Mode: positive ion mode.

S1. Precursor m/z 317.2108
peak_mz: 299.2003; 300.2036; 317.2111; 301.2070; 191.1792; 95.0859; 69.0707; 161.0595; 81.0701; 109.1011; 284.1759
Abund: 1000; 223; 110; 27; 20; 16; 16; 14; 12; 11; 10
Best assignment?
Ion C20H29O3+, likely [M+H]+ of C20H28O3; structure open. Confidence 0.99. RT 10.3 min.
Peak formulas, by exact mass: 317.2111: C20H29O3+ (precursor); 299.2003: C20H27O2+ (loss of H2O)
Ranked candidates for C20H28O3 [M+H]+: CC1(C)CCCC2(C)C3C=C4OC(=O)C=C4C(C)(O)C3CCC12: 31%; CC1(C)CCCC2(C)C1CCC1(O)Cc3occc(=O)c3CC12: 6%; none of these: 63%

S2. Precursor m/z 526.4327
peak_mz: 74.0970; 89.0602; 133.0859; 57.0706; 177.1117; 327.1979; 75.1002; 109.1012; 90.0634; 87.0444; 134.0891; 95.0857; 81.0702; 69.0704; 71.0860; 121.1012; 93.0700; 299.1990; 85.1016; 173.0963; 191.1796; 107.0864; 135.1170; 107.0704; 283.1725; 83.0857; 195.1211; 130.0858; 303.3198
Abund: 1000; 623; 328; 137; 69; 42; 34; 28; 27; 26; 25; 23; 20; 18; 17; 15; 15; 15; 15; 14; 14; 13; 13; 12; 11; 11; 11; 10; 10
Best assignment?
Ion formula C27H60NO8+; adduct and structure open. Likely class: Organooxygen compounds. Confidence 0.91. RT 10.4 min.
Peak formulas, by exact mass: 57.0706: C4H9+

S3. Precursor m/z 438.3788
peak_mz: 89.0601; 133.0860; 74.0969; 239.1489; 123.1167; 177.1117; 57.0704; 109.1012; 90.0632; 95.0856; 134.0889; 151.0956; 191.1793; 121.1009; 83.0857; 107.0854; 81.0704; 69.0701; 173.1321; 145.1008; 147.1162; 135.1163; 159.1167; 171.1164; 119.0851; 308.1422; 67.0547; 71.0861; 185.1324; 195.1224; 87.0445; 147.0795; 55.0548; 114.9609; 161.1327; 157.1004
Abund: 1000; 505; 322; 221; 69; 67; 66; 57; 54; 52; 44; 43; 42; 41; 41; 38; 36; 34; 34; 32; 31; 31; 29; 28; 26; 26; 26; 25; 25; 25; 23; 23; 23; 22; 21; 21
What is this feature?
Ion formula C23H52NO6+; adduct and structure open. Likely class: Organooxygen compounds. Confidence 0.97. RT 10.4 min.
Peak formulas, by exact mass: 239.1489: C10H23O6+ (loss of C13H29N); 191.1793: C14H23+; 123.1167: C9H15+; 109.1012: C8H13+; 95.0856: C7H11+; 83.0857: C6H11+; 57.0704: C4H9+

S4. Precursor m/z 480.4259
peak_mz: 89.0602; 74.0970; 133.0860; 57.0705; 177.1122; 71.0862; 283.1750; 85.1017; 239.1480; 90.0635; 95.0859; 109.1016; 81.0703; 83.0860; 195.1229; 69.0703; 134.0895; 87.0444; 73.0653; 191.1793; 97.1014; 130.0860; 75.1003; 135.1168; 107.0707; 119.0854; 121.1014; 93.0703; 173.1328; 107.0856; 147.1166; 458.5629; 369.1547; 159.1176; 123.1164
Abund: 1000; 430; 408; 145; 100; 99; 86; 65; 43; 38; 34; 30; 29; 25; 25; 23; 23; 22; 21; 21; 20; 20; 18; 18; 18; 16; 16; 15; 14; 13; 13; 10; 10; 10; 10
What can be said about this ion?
Ion formula C26H58NO6+; adduct and structure open. Likely class: Organooxygen compounds. Confidence 0.98. RT 10.6 min.
Peak formulas, by exact mass: 85.1017: C6H13+; 71.0862: C5H11+; 57.0705: C4H9+

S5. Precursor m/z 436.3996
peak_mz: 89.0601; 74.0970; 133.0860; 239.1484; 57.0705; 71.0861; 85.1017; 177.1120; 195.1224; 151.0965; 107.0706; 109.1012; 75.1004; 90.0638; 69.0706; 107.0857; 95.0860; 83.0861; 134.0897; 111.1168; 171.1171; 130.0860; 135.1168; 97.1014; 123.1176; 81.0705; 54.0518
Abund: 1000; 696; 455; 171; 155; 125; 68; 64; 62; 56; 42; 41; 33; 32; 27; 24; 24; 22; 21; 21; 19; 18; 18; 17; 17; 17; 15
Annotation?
Ion formula C24H54NO5+; adduct and structure open. Likely class: Organooxygen compounds. Confidence 0.99. RT 10.6 min.
Peak formulas, by exact mass: 195.1224: C8H19O5+; 151.0965: C6H15O4+; 109.1012: C8H13+; 107.0706: C4H11O3+; 85.1017: C6H13+; 71.0861: C5H11+; 57.0705: C4H9+

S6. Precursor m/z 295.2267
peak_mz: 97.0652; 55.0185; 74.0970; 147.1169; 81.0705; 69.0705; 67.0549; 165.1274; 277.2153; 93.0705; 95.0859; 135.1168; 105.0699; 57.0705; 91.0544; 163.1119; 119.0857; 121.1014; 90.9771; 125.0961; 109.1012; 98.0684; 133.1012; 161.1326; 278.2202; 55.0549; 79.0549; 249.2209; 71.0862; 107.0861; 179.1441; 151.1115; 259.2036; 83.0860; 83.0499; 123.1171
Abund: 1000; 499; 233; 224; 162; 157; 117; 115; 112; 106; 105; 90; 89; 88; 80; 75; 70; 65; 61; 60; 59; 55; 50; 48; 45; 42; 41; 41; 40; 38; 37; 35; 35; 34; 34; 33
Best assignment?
Ion formula C18H31O3+; adduct and structure open. Confidence 1.00. RT 10.7 min.
Peak formulas, by exact mass: 165.1274: C11H17O+ (loss of C7H14O2); 163.1119: C11H15O+ (loss of C7H16O2); 161.1326: C12H17+ (loss of C6H14O3); 147.1169: C11H15+ (loss of C7H16O3); 135.1168: C10H15+ (loss of C8H16O3); 125.0961: C8H13O+ (loss of C10H18O2); 119.0857: C9H11+ (loss of C9H20O3); 109.1012: C8H13+ (loss of C10H18O3); 105.0699: C8H9+ (loss of C10H22O3); 97.0652: C6H9O+ (loss of C12H22O2); 95.0859: C7H11+; 93.0705: C7H9+; 91.0544: C7H7+; 81.0705: C6H9+; 79.0549: C6H7+; 71.0862: C5H11+; 69.0705: C5H9+; 67.0549: C5H7+; 57.0705: C4H9+; 55.0549: C4H7+; 55.0185: C3H3O+

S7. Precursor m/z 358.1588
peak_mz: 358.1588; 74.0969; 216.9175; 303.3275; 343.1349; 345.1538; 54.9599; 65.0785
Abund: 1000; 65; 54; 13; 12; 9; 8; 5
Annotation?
No annotation. RT 10.7 min.

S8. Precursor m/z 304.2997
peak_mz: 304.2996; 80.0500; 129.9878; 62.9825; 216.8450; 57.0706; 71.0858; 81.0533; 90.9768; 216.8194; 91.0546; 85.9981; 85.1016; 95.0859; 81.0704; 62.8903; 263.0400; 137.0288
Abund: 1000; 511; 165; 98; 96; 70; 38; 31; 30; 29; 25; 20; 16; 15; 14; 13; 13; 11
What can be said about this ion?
Cetylpyridinium, CCCCCCCCCCCCCCCC[n+]1ccccc1 or a close isomer (C21H38N, [M]+). Likely class: Pyridines and derivatives. Confidence 0.91. RT 10.9 min.
Peak formulas, by exact mass: 304.2996: C21H38N+ (precursor); 91.0546: C7H7+; 80.0500: C5H6N+; 71.0858: C5H11+; 57.0706: C4H9+
Ranked candidates for C21H38N [M]+: Cetylpyridinium, CCCCCCCCCCCCCCCC[n+]1ccccc1: 91%; none of these: 9%

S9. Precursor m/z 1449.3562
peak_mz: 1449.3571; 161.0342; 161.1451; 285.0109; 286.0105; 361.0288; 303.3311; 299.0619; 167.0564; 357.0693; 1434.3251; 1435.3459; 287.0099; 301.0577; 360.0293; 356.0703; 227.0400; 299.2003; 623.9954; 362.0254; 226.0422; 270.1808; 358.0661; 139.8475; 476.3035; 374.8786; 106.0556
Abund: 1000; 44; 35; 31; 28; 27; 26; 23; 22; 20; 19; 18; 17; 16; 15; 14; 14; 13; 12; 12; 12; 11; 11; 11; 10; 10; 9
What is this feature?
Unassigned. RT 10.9 min.

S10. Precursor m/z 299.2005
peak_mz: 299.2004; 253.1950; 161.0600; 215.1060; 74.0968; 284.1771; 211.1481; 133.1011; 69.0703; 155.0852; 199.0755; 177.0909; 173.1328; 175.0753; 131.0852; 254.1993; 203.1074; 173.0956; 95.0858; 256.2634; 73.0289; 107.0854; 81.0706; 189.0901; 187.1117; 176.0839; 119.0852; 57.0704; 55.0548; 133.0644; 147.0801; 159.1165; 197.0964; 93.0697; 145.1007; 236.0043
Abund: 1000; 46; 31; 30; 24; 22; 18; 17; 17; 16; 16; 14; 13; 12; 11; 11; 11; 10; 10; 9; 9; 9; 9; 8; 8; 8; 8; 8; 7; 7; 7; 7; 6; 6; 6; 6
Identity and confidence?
Ion formula C20H27O2+; adduct and structure open. Confidence 1.00. RT 10.9 min.
Peak formulas, by exact mass: 299.2004: C20H27O2+ (precursor); 284.1771: C19H24O2+•; 253.1950: C19H25+ (loss of CH2O2); 211.1481: C16H19+ (loss of C4H8O2); 203.1074: C13H15O2+ (loss of C7H12); 199.0755: C13H11O2+ (loss of C7H16); 197.0964: C14H13O+ (loss of C6H14O); 187.1117: C13H15O+ (loss of C7H12O); 177.0909: C11H13O2+ (loss of C9H14); 176.0839: C11H12O2+•; 175.0753: C11H11O2+ (loss of C9H16); 173.1328: C13H17+ (loss of C7H10O2); 173.0956: C12H13O+ (loss of C8H14O); 161.0600: C10H9O2+ (loss of C10H18); 159.1165: C12H15+ (loss of C8H12O2); 155.0852: C12H11+ (loss of C8H16O2); 147.0801: C10H11O+ (loss of C10H16O); 145.1007: C11H13+ (loss of C9H14O2); 133.0644: C9H9O+ (loss of C11H18O); 131.0852: C10H11+ (loss of C10H16O2); 119.0852: C9H11+ (loss of C11H16O2); 107.0854: C8H11+ (loss of C12H16O2); 95.0858: C7H11+; 93.0697: C7H9+; 81.0706: C6H9+; 73.0289: C3H5O2+; 69.0703: C5H9+; 57.0704: C4H9+; 55.0548: C4H7+

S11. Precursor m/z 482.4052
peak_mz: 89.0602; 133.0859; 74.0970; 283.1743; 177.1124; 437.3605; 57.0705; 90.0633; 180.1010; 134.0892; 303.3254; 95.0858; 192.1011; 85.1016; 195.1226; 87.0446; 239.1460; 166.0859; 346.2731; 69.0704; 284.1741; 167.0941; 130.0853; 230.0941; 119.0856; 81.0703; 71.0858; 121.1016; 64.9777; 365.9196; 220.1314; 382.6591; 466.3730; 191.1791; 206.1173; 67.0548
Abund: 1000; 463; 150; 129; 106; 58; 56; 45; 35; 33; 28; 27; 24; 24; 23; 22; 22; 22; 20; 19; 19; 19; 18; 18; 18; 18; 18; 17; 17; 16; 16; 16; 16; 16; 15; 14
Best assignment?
Ion C25H56NO7+, likely [M+NH4]+ of C25H52O7; structure open. Likely class: Organooxygen compounds. Confidence 0.92. RT 10.9 min.
Peak formulas, by exact mass: 57.0705: C4H9+
Ranked candidates for C25H52O7 [M+NH4]+: CCCCCCCCCCCCCOCCOCCOCCOCCOCCOCCO: 21%; CCCCCCCCCCCC(C)OCCOCCOCCOCCOCCOCCO (in silico): 12%; CC(C)CCCCCCCCCCOCCOCCOCCOCCOCCOCCO: 3%; none of these: 64%

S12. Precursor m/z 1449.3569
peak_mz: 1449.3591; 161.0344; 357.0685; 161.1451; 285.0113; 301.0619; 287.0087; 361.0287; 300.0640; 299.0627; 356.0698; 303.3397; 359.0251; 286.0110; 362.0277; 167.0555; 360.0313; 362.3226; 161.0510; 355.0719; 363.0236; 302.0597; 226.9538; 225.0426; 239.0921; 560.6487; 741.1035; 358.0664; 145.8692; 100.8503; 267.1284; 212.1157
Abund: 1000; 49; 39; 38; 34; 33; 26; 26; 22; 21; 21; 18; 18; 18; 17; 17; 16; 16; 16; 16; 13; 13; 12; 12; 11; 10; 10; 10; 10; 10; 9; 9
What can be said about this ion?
Not annotated. RT 11.0 min.

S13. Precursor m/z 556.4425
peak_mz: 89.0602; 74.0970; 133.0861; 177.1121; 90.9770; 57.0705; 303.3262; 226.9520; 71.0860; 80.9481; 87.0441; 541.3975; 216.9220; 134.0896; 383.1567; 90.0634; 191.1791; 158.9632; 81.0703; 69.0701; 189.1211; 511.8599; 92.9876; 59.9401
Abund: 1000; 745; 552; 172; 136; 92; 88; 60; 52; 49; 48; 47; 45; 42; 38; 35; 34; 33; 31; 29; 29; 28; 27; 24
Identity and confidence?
Ion formula C28H62NO9+; adduct and structure open. Likely class: Organooxygen compounds. Confidence 1.00. RT 11.1 min.
Peak formulas, by exact mass: 177.1121: C8H17O4+; 89.0602: C4H9O2+; 87.0441: C4H7O2+; 71.0860: C5H11+; 57.0705: C4H9+

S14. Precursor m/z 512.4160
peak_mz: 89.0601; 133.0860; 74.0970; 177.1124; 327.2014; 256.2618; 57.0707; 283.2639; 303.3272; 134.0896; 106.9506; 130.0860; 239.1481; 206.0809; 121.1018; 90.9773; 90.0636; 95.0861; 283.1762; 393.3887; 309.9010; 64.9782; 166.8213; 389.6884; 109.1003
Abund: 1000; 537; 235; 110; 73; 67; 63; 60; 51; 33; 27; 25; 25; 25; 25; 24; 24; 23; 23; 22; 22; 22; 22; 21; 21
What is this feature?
Ion formula C26H58NO8+; adduct and structure open. Likely class: Organooxygen compounds. Confidence 0.95. RT 11.1 min.
Peak formulas, by exact mass: 327.2014: C14H31O8+ (loss of C12H27N); 177.1124: C8H17O4+; 89.0601: C4H9O2+; 57.0707: C4H9+

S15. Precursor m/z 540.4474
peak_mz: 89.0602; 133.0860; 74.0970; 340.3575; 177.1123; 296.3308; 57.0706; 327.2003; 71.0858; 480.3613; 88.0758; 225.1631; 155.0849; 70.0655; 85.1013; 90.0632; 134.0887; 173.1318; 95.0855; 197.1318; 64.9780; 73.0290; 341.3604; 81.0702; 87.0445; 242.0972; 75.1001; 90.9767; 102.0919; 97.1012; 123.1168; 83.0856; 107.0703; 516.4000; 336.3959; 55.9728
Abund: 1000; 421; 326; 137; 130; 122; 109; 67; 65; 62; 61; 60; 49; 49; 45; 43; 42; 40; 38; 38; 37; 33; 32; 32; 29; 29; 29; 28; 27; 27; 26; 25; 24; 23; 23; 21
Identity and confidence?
Ion formula C28H62NO8+; adduct and structure open. Likely class: Organooxygen compounds. Confidence 0.94. RT 11.1 min.
Peak formulas, by exact mass: 85.1013: C6H13+; 71.0858: C5H11+; 57.0706: C4H9+

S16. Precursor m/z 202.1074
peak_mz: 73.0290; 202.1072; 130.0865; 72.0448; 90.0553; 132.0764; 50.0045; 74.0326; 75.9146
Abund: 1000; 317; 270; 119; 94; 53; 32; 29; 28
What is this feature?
Ion formula C9H16NO4+; adduct and structure open. Confidence 0.99. RT 11.2 min.
Peak formulas, by exact mass: 202.1072: C9H16NO4+ (precursor); 130.0865: C6H12NO2+ (loss of C3H4O2); 90.0553: C3H8NO2+ (loss of C6H8O2); 73.0290: C3H5O2+ (loss of C6H11NO2); 72.0448: C3H6NO+ (loss of C6H10O3)

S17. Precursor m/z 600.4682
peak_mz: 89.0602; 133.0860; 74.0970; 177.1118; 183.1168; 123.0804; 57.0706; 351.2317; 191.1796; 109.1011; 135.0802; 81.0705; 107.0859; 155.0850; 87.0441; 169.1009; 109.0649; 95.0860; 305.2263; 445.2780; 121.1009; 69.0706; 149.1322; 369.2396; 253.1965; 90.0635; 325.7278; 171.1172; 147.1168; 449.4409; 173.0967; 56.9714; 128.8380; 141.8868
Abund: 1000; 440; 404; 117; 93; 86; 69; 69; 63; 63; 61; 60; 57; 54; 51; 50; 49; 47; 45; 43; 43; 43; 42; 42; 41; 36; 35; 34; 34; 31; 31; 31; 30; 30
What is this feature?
Ion formula C30H66NO10+; adduct and structure open. Likely class: Organooxygen compounds. Confidence 0.99. RT 11.3 min.
Peak formulas, by exact mass: 305.2263: C23H29+; 253.1965: C19H25+; 191.1796: C14H23+; 183.1168: C14H15+; 177.1118: C8H17O4+; 169.1009: C13H13+; 155.0850: C12H11+; 149.1322: C11H17+; 135.0802: C9H11O+; 123.0804: C8H11O+; 109.1011: C8H13+; 109.0649: C7H9O+; 107.0859: C8H11+; 95.0860: C7H11+; 89.0602: C4H9O2+; 87.0441: C4H7O2+; 81.0705: C6H9+; 69.0706: C5H9+; 57.0706: C4H9+

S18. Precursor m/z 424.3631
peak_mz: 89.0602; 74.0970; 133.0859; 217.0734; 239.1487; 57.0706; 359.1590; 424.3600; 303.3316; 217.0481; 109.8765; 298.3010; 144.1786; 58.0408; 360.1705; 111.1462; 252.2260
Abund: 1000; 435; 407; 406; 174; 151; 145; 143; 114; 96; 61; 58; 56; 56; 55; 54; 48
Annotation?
Ion formula C22H50NO6+; adduct and structure open. Likely class: Organooxygen compounds. Confidence 0.98. RT 11.3 min.
Peak formulas, by exact mass: 424.3600: C22H50NO6+ (precursor); 239.1487: C10H23O6+ (loss of C12H27N); 57.0706: C4H9+

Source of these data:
Source given for the study: environmental samples
Instrument: Q Exactive HF
Preparation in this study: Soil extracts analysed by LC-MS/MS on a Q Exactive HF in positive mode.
Setting: forest
Method: positive mode LC-MS/MS, Q Exactive HF
Material: forest soil
Data set: Tuebingen Forest Soil Meta-Metabolome
Keywords: Soil, Meta-Metabolome
